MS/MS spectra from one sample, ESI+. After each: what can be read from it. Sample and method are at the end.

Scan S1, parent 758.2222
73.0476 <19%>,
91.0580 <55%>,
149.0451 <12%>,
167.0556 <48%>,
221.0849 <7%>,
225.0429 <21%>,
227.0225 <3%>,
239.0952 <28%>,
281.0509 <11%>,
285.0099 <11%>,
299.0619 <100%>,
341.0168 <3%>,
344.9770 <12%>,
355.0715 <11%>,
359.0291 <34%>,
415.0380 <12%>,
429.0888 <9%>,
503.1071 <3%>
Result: Not annotated. Retention time: 9.5 min.

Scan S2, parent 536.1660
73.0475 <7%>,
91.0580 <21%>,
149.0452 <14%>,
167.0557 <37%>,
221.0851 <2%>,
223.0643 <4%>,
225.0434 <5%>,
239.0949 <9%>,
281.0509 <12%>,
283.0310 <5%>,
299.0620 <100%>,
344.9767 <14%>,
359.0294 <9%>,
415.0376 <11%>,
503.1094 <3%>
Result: Unknown. Retention time: 10.0 min.

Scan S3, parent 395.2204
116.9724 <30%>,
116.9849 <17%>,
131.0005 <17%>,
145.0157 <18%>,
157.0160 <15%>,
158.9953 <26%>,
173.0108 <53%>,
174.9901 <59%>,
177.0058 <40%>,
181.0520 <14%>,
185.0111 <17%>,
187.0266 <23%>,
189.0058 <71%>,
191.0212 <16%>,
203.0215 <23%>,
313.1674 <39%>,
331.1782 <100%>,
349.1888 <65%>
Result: Unassigned. Retention time: 8.2 min.

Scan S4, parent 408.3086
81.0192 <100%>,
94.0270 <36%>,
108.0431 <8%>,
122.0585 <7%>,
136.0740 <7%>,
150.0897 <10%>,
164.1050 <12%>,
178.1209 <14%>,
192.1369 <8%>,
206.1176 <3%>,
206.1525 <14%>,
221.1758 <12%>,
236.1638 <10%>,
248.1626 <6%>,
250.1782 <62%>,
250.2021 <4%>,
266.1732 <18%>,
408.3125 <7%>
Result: No confident match or formula. Retention time: 8.2 min.

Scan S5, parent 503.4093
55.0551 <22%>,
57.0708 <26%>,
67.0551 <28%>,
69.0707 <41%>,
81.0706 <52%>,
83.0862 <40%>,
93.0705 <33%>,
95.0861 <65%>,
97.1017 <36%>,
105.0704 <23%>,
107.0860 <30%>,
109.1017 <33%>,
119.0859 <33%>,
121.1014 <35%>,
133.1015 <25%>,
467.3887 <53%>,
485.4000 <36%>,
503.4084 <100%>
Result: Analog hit: Panaxatriol | CC1(C)CCCC(C)(C2CCC3(C)C2C(O)CC2C4(C)CCC(O)C(C)(C)C4C(O)CC23C)O1 | [M+H-H2O]+ | delta +44.0262 | +C2H4O. That gives C32H55O4+. The link is tentative. Retention time: 8.2 min.
Peaks: 503.4084 = C32H55O4+ precursor | 485.4000 = C32H53O3+ loss of H2O | 467.3887 = C32H51O2+ loss of 2 H2O | 133.1015 = C10H13+ | 121.1014 = C9H13+ | 119.0859 = C9H11+ | 109.1017 = C8H13+ | 107.0860 = C8H11+ | 105.0704 = C8H9+ | 95.0861 = C7H11+ | 93.0705 = C7H9+ | 83.0862 = C6H11+ | 81.0706 = C6H9+ | 69.0707 = C5H9+ | 67.0551 = C5H7+ | 57.0708 = C4H9+

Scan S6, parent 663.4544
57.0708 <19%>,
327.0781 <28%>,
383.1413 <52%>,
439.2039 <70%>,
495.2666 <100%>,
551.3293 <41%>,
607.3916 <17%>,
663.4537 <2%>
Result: Unknown. Retention time: 10.5 min.

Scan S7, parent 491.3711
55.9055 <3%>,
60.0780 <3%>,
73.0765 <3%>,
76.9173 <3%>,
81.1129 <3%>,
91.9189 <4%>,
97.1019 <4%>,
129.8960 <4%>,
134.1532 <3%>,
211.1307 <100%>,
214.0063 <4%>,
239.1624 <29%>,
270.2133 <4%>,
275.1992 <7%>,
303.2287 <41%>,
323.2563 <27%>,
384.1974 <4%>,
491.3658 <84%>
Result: Not annotated. Retention time: 8.5 min.

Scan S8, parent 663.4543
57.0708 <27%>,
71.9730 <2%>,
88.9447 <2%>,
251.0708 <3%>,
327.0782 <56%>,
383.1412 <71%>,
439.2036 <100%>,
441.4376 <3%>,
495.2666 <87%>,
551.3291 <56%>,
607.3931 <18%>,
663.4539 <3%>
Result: No confident match or formula. Retention time: 10.8 min.

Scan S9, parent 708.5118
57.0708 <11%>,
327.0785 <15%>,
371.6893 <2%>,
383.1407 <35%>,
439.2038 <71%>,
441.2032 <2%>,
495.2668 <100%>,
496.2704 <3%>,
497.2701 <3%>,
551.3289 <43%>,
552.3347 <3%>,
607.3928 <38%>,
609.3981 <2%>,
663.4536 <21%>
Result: Unassigned. Retention time: 10.5 min.

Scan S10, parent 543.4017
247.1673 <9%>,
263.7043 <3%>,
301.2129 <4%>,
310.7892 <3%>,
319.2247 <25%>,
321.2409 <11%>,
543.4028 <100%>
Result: Unknown. Retention time: 8.9 min.

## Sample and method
Species: Homo sapiens
Mass spectrometer: Q Exactive
Study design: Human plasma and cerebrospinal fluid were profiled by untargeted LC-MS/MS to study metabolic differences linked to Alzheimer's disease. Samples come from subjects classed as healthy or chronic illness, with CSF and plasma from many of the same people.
Clinical group: healthy
Extract: methanol-water (4:1)
Material: blood plasma
Method: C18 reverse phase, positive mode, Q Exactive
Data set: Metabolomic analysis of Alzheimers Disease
Tags: Alzheimer's, Plasma, CSF
